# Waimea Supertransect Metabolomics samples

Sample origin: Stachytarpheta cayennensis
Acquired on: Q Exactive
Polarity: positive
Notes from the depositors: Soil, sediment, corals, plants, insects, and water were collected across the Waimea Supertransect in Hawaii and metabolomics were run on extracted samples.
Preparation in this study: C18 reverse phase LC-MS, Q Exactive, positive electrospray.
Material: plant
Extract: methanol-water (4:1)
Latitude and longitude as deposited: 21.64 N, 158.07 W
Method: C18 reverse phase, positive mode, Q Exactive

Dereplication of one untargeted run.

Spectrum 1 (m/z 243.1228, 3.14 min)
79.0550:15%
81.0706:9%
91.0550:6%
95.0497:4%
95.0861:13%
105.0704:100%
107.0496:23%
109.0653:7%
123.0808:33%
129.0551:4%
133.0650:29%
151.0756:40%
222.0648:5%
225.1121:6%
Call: C12H19O5+; most likely C12H18O5 as [M+H]+. No structure assigned. Estimated probability 0.82.
Peak assignments: m/z 79.0550 C6H7+ | m/z 81.0706 C6H9+ | m/z 91.0550 C7H7+ | m/z 95.0861 C7H11+ | m/z 105.0704 C8H9+ | m/z 107.0496 C7H7O+ | m/z 109.0653 C7H9O+ | m/z 123.0808 C8H11O+ | m/z 133.0650 C9H9O+ | m/z 151.0756 C9H11O2+ (C3H8O3 lost) | m/z 225.1121 C12H17O4+ (H2O lost)

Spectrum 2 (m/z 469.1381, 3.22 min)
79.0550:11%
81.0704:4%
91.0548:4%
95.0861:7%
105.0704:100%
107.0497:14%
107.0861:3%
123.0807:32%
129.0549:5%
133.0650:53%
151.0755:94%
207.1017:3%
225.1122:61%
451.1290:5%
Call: C20H18FN8O5+ fits the precursor and fragments; [M+H]+ of C20H17FN8O5. Structure not assigned.
Peak assignments: m/z 81.0704 C6H9+ | m/z 95.0861 C7H11+ | m/z 105.0704 C8H9+ | m/z 107.0497 C7H7O+ | m/z 123.0807 C8H11O+ | m/z 129.0549 C6H9O3+ | m/z 133.0650 C9H9O+ | m/z 151.0755 C9H11O2+ | m/z 451.1290 C20H16FN8O4+ (H2O lost)

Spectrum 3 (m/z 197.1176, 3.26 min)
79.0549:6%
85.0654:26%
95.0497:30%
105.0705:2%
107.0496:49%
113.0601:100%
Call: Ion formula C11H17O3+; adduct and structure open. Estimated probability 0.98.
Peak assignments: m/z 79.0549 C6H7+ | m/z 85.0654 C5H9O+ | m/z 95.0497 C6H7O+ | m/z 107.0496 C7H7O+ (C4H10O2 lost) | m/z 113.0601 C6H9O2+ (C5H8O lost)

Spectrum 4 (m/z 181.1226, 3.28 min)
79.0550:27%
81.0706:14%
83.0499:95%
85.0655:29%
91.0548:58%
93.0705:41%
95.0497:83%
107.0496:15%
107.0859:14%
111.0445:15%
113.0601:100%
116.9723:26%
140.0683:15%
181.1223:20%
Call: Ion formula C11H17O2+; adduct and structure open. Estimated probability 1.00.
Peak assignments: m/z 79.0550 C6H7+ | m/z 81.0706 C6H9+ | m/z 83.0499 C5H7O+ (C6H10O lost) | m/z 85.0655 C5H9O+ (C6H8O lost) | m/z 91.0548 C7H7+ (C4H10O2 lost) | m/z 93.0705 C7H9+ (C4H8O2 lost) | m/z 95.0497 C6H7O+ (C5H10O lost) | m/z 107.0496 C7H7O+ (C4H10O lost) | m/z 107.0859 C8H11+ (C3H6O2 lost) | m/z 111.0445 C6H7O2+ (C5H10 lost) | m/z 113.0601 C6H9O2+ (C5H8 lost) | m/z 181.1223 precursor

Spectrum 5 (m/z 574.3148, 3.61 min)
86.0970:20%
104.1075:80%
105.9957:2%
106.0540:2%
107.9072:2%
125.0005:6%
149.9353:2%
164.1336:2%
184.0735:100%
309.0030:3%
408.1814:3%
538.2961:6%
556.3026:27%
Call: C28H49NO9P+; most likely C28H48NO9P as [M+H]+. No structure assigned. Estimated probability 0.90.
Peak assignments: m/z 86.0970 C5H12N+ | m/z 104.1075 C5H14NO+ | m/z 125.0005 C2H6O4P+ | m/z 184.0735 C5H15NO4P+ | m/z 538.2961 C28H45NO7P+ (2 H2O lost)

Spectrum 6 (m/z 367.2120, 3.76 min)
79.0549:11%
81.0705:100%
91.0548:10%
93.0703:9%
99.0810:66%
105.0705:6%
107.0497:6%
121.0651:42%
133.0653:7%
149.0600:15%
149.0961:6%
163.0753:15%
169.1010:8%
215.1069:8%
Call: Ion formula C20H31O6+; adduct and structure open. Estimated probability 1.00.
Peak assignments: m/z 79.0549 C6H7+ | m/z 81.0705 C6H9+ | m/z 91.0548 C7H7+ | m/z 93.0703 C7H9+ | m/z 99.0810 C6H11O+ | m/z 105.0705 C8H9+ | m/z 107.0497 C7H7O+ | m/z 121.0651 C8H9O+ | m/z 133.0653 C9H9O+ | m/z 149.0600 C9H9O2+ | m/z 149.0961 C10H13O+ | m/z 163.0753 C10H11O2+ | m/z 169.1010 C13H13+

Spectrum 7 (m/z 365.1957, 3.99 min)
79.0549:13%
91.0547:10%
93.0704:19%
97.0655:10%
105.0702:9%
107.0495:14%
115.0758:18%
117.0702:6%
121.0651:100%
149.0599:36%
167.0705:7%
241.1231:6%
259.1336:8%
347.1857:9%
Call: Ion formula C20H29O6+; adduct and structure open. Estimated probability 0.99.
Peak assignments: m/z 79.0549 C6H7+ | m/z 91.0547 C7H7+ | m/z 93.0704 C7H9+ | m/z 97.0655 C6H9O+ | m/z 105.0702 C8H9+ | m/z 107.0495 C7H7O+ | m/z 115.0758 C6H11O2+ | m/z 117.0702 C9H9+ | m/z 121.0651 C8H9O+ | m/z 149.0599 C9H9O2+ | m/z 167.0705 C9H11O3+ | m/z 259.1336 C16H19O3+ | m/z 347.1857 C20H27O5+ (H2O lost)

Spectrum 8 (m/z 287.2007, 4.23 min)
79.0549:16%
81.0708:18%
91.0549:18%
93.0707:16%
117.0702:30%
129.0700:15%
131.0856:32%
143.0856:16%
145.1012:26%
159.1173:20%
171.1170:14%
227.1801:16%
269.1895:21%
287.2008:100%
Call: Ion formula C19H27O2+; adduct and structure open. Estimated probability 0.99.
Peak assignments: m/z 79.0549 C6H7+ | m/z 81.0708 C6H9+ | m/z 91.0549 C7H7+ | m/z 93.0707 C7H9+ | m/z 117.0702 C9H9+ | m/z 129.0700 C10H9+ | m/z 131.0856 C10H11+ | m/z 143.0856 C11H11+ | m/z 145.1012 C11H13+ | m/z 159.1173 C12H15+ | m/z 171.1170 C13H15+ | m/z 227.1801 C17H23+ (C2H4O2 lost) | m/z 287.2008 precursor

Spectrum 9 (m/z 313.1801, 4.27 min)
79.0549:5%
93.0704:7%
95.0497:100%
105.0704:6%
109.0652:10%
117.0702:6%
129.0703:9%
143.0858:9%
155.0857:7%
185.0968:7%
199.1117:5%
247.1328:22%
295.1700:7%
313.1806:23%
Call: Ion formula C20H25O3+; adduct and structure open. Estimated probability 1.00.
Peak assignments: m/z 79.0549 C6H7+ | m/z 93.0704 C7H9+ | m/z 95.0497 C6H7O+ | m/z 105.0704 C8H9+ | m/z 109.0652 C7H9O+ | m/z 117.0702 C9H9+ | m/z 129.0703 C10H9+ | m/z 143.0858 C11H11+ | m/z 155.0857 C12H11+ | m/z 185.0968 C13H13O+ | m/z 199.1117 C14H15O+ | m/z 295.1700 C20H23O2+ (H2O lost) | m/z 313.1806 precursor

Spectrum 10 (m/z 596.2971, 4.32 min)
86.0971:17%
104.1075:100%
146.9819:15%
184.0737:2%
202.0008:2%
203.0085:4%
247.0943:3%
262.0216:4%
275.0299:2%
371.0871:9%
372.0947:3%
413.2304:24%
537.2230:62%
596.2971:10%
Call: C28H48NNaO9P+; most likely C28H48NO9P as [M+Na]+. No structure assigned. Likely class: Glycerophospholipids. Estimated probability 0.97.
Peak assignments: m/z 86.0971 C5H12N+ | m/z 104.1075 C5H14NO+ | m/z 146.9819 C2H5NaO4P+ | m/z 203.0085 C5H9NaO5P+ | m/z 371.0871 C14H21NaO8P+ | m/z 537.2230 C25H39NaO9P+ (C3H9N lost) | m/z 596.2971 precursor

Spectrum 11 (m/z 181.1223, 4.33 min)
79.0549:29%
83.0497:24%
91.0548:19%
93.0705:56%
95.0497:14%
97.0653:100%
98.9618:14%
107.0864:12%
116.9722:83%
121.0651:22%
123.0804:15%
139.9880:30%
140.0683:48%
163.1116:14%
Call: Ion formula C11H17O2+; adduct and structure open. Estimated probability 1.00.
Peak assignments: m/z 79.0549 C6H7+ | m/z 83.0497 C5H7O+ (C6H10O lost) | m/z 91.0548 C7H7+ (C4H10O2 lost) | m/z 93.0705 C7H9+ (C4H8O2 lost) | m/z 95.0497 C6H7O+ (C5H10O lost) | m/z 97.0653 C6H9O+ (C5H8O lost) | m/z 107.0864 C8H11+ (C3H6O2 lost) | m/z 121.0651 C8H9O+ (C3H8O lost) | m/z 123.0804 C8H11O+ (C3H6O lost) | m/z 163.1116 C11H15O+ (H2O lost)

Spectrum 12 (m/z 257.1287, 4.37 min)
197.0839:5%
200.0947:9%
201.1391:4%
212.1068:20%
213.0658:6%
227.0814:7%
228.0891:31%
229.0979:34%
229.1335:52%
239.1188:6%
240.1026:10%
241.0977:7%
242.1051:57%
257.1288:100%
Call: Ion formula C15H17N2O2+; adduct and structure open. Estimated probability 1.00.
Peak assignments: m/z 200.0947 C12H12N2O+• | m/z 201.1391 C13H17N2+ (C2O2 lost) | m/z 213.0658 C12H9N2O2+ (C3H8 lost) | m/z 229.0979 C13H13N2O2+ (C2H4 lost) | m/z 229.1335 C14H17N2O+ (CO lost) | m/z 239.1188 C15H15N2O+ (H2O lost) | m/z 240.1026 C15H14NO2+ (NH3 lost) | m/z 241.0977 C14H13N2O2+ (CH4 lost) | m/z 242.1051 C14H14N2O2+• | m/z 257.1288 precursor
